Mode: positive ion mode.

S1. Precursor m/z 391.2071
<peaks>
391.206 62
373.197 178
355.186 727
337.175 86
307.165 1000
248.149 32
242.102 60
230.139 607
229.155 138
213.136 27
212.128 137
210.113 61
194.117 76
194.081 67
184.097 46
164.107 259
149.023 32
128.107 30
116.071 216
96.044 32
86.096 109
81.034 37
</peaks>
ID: Ion C17H31N2O8+, likely [M+H]+ of C17H30N2O8; structure open. Likely class: Carboxylic acids and derivatives. Confidence 0.99. Eluted at 0.9 min.
Fragment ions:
- 391.206 precursor
- 373.197 C17H29N2O7+
- 355.186 C17H27N2O6+
- 337.175 C17H25N2O5+
- 307.165 C16H23N2O4+
- 242.102 C11H16NO5+
- 230.139 C11H20NO4+
- 229.155 C11H21N2O3+
- 212.128 C11H18NO3+
- 210.113 C11H16NO3+
- 194.117 C11H16NO2+
- 194.081 C10H12NO3+
- 184.097 C9H14NO3+
- 164.107 C10H14NO+
- 116.071 C5H10NO2+
- 86.096 C5H12N+
Chance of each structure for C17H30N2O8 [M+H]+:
- CC(C)CC(NCC(=O)C(O)C(O)C(O)CO)C(=O)N1CCCC1C(=O)O (in silico): 0.15
- none of these: 0.85

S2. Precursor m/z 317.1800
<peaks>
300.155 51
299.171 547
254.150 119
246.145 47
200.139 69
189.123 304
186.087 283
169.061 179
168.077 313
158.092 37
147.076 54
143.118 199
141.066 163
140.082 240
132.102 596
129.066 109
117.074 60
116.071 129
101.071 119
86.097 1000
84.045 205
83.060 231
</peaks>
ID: Ion C13H25N4O5+, likely [M+H]+ of C13H24N4O5; structure open. Confidence 1.00. Eluted at 0.9 min.
Fragment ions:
- 300.155 C13H22N3O5+
- 299.171 C13H23N4O4+
- 254.150 C12H20N3O3+
- 246.145 C10H20N3O4+
- 200.139 C9H18N3O2+
- 189.123 C8H17N2O3+
- 186.087 C7H12N3O3+
- 169.061 C7H9N2O3+
- 168.077 C7H10N3O2+
- 147.076 C5H11N2O3+
- 143.118 C7H15N2O+
- 141.066 C6H9N2O2+
- 140.082 C6H10N3O+
- 132.102 C6H14NO2+
- 129.066 C5H9N2O2+
- 116.071 C5H10NO2+
- 101.071 C4H9N2O+
- 86.097 C5H12N+
- 84.045 C4H6NO+
- 83.060 C4H7N2+

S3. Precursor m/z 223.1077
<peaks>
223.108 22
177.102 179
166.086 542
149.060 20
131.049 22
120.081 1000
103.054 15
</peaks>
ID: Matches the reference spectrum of Glycyl-L-phenylalanine. Formula C11H14N2O3, ion [M+H]+, structure NCC(=O)NC(Cc1ccccc1)C(=O)O. Compound class: Organic acids and derivatives / Carboxylic acids and derivatives. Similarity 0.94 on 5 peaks. Eluted at 0.9 min.
Fragment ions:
- 223.108 precursor
- 177.102 C10H13N2O+
- 166.086 C9H12NO2+
- 149.060 C9H9O2+
- 131.049 C9H7O+
- 120.081 C8H10N+ phenylalanine immonium
- 103.054 C8H7+

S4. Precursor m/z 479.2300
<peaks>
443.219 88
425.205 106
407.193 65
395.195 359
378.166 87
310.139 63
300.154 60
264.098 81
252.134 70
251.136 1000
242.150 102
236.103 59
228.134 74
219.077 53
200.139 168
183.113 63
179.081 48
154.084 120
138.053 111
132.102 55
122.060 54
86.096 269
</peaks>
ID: Unassigned. Eluted at 1.0 min.

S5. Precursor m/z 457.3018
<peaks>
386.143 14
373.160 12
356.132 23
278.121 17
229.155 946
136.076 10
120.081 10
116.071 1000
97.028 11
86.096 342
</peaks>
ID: Composition C22H41N4O6+; not identified further. Likely class: Carboxylic acids and derivatives. Confidence 0.98. Eluted at 1.0 min.
Fragment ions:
- 229.155 C11H21N2O3+
- 116.071 C5H10NO2+
- 86.096 C5H12N+

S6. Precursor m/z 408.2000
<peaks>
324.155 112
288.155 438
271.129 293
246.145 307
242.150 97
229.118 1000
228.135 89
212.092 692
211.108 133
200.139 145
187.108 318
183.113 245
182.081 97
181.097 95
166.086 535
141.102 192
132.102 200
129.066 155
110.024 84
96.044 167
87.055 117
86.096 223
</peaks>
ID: Ion C16H30N3O9+, likely [M+H]+ of C16H29N3O9; structure open. Confidence 1.00. Eluted at 1.0 min.
Fragment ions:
- 324.155 C15H22N3O5+
- 288.155 C12H22N3O5+
- 271.129 C12H19N2O5+
- 246.145 C10H20N3O4+
- 242.150 C11H20N3O3+
- 229.118 C10H17N2O4+
- 228.135 C10H18N3O3+
- 212.092 C10H14NO4+
- 211.108 C10H15N2O3+
- 200.139 C9H18N3O2+
- 187.108 C8H15N2O3+
- 183.113 C9H15N2O2+
- 182.081 C9H12NO3+
- 181.097 C9H13N2O2+
- 166.086 C9H12NO2+
- 141.102 C7H13N2O+
- 132.102 C6H14NO2+
- 129.066 C5H9N2O2+
- 110.024 C5H4NO2+
- 96.044 C5H6NO+
- 87.055 C3H7N2O+
- 86.096 C5H12N+
Chance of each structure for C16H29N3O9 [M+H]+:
- CC(C)CC(NC(=O)C(N)CC(=O)NC1OC(CO)C(O)C(O)C1O)C(=O)O (in silico): 0.11
- CCC(C)C(NC(=O)C(N)CC(=O)NC1OC(CO)C(O)C(O)C1O)C(=O)O (in silico): 0.04
- none of these: 0.85

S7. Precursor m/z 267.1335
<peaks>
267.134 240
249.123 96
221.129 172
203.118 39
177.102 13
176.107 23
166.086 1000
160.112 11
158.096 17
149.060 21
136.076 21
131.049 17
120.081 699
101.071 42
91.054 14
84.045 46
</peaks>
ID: Composition C13H19N2O4+; not identified further. Likely class: Carboxylic acids and derivatives. Confidence 1.00. Eluted at 1.0 min.
Fragment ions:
- 267.134 precursor
- 249.123 C13H17N2O3+
- 221.129 C12H17N2O2+
- 166.086 C9H12NO2+
- 120.081 C8H10N+
- 101.071 C4H9N2O+
- 84.045 C4H6NO+

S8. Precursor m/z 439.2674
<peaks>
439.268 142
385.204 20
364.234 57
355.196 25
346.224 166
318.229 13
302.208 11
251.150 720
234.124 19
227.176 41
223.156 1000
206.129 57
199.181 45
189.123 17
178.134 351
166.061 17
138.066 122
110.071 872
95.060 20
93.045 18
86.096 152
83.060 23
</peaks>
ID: Ion C20H35N6O5+, likely [M+H]+ of C20H34N6O5; structure open. Likely class: Polypeptides. Confidence 1.00. Eluted at 1.0 min.
Fragment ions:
- 439.268 precursor
- 364.234 C18H30N5O3+
- 346.224 C18H28N5O2+
- 251.150 C12H19N4O2+
- 227.176 C12H23N2O2+
- 223.156 C11H19N4O+
- 206.129 C11H16N3O+
- 199.181 C11H23N2O+
- 178.134 C10H16N3+
- 138.066 C6H8N3O+
- 110.071 C5H8N3+
- 86.096 C5H12N+

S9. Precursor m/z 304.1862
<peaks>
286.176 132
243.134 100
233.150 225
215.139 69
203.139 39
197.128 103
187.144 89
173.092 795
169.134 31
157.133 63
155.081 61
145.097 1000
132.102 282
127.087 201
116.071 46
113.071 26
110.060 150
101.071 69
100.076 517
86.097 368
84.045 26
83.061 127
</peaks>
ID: Ion C13H26N3O5+, likely [M+H]+ of C13H25N3O5; structure open. Likely class: Polypeptides. Confidence 0.98. Eluted at 1.1 min.
Fragment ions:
- 286.176 C13H24N3O4+
- 243.134 C11H19N2O4+
- 233.150 C10H21N2O4+
- 215.139 C10H19N2O3+
- 197.128 C10H17N2O2+
- 187.144 C9H19N2O2+
- 173.092 C7H13N2O3+
- 157.133 C8H17N2O+
- 155.081 C7H11N2O2+
- 145.097 C6H13N2O2+
- 132.102 C6H14NO2+
- 127.087 C6H11N2O+
- 116.071 C5H10NO2+
- 110.060 C6H8NO+
- 101.071 C4H9N2O+
- 100.076 C5H10NO+
- 86.097 C5H12N+
- 83.061 C4H7N2+
Chance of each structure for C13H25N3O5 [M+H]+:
- Ala-Thr-Leu, CC(C)CC(NC(=O)C(NC(=O)C(C)N)C(C)O)C(=O)O: 0.11
- Thr-Ala-Leu, CC(C)CC(NC(=O)C(C)NC(=O)C(N)C(C)O)C(=O)O: 0.06
- Ala-Thr-Ile, CCC(C)C(NC(=O)C(NC(=O)C(C)N)C(C)O)C(=O)O: 0.04
- none of these: 0.79

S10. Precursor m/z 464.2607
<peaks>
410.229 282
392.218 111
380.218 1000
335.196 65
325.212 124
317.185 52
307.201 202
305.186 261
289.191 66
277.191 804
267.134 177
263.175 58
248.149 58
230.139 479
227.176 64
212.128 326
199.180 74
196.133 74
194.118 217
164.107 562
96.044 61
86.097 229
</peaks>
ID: Ion C20H38N3O9+, likely [M+H]+ of C20H37N3O9; structure open. Likely class: Carboxylic acids and derivatives. Confidence 0.98. Eluted at 1.3 min.
Fragment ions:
- 410.229 C20H32N3O6+
- 392.218 C20H30N3O5+
- 380.218 C19H30N3O5+
- 335.196 C18H27N2O4+
- 325.212 C17H29N2O4+
- 317.185 C18H25N2O3+
- 307.201 C17H27N2O3+
- 305.186 C17H25N2O3+
- 289.191 C17H25N2O2+
- 248.149 C11H22NO5+
- 230.139 C11H20NO4+
- 227.176 C12H23N2O2+
- 212.128 C11H18NO3+
- 199.180 C11H23N2O+
- 196.133 C11H18NO2+
- 194.118 C11H16NO2+
- 164.107 C10H14NO+
- 96.044 C5H6NO+
- 86.097 C5H12N+
Chance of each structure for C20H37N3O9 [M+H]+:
- CC(C)CC(NCC(=O)C(O)C(O)C(O)CO)C(=O)NC(CC(C)C)C(=O)NCC(=O)O (in silico): 0.11
- none of these: 0.89

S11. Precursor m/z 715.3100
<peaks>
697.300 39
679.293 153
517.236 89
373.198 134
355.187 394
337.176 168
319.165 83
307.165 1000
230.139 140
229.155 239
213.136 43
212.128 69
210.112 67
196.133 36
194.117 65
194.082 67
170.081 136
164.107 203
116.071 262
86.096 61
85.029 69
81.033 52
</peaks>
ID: Best formula C29H50N2O18 as [M+H]+; not identified further. Eluted at 1.3 min.
Fragment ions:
- 679.293 C29H47N2O16+
- 373.198 C17H29N2O7+
- 355.187 C17H27N2O6+
- 337.176 C17H25N2O5+
- 319.165 C17H23N2O4+
- 307.165 C16H23N2O4+
- 230.139 C11H20NO4+
- 229.155 C11H21N2O3+
- 212.128 C11H18NO3+
- 210.112 C11H16NO3+
- 194.117 C11H16NO2+
- 194.082 C10H12NO3+
- 170.081 C8H12NO3+
- 164.107 C10H14NO+
- 116.071 C5H10NO2+
- 86.096 C5H12N+
- 85.029 C4H5O2+
- 81.033 C5H5O+

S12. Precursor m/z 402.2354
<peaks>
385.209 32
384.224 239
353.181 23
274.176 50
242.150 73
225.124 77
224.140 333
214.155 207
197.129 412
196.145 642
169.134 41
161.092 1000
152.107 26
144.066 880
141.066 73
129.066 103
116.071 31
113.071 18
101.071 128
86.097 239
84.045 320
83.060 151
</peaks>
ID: Ion C17H32N5O6+, likely [M+H]+ of C17H31N5O6; structure open. Likely class: Polypeptides. Confidence 1.00. Eluted at 1.4 min.
Fragment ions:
- 384.224 C17H30N5O5+
- 274.176 C12H24N3O4+
- 242.150 C11H20N3O3+
- 225.124 C11H17N2O3+
- 224.140 C11H18N3O2+
- 214.155 C10H20N3O2+
- 197.129 C10H17N2O2+
- 196.145 C10H18N3O+
- 169.134 C9H17N2O+
- 161.092 C6H13N2O3+
- 144.066 C6H10NO3+
- 141.066 C6H9N2O2+
- 129.066 C5H9N2O2+
- 101.071 C4H9N2O+
- 86.097 C5H12N+
- 84.045 C4H6NO+
- 83.060 C4H7N2+
Chance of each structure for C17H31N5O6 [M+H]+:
- COC(=O)C(CCC(N)=O)NC(=O)C(CC(C)C)NC(=O)C(N)CCC(N)=O (in silico): 0.19
- none of these: 0.81

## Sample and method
Organism: Zea mays
MS platform: Q-Exactive
Preparation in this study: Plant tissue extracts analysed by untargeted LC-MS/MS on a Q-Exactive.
Treatment: uninoculated control
Material: seed
Time: time point T4
Data set: Corn Time Laps II
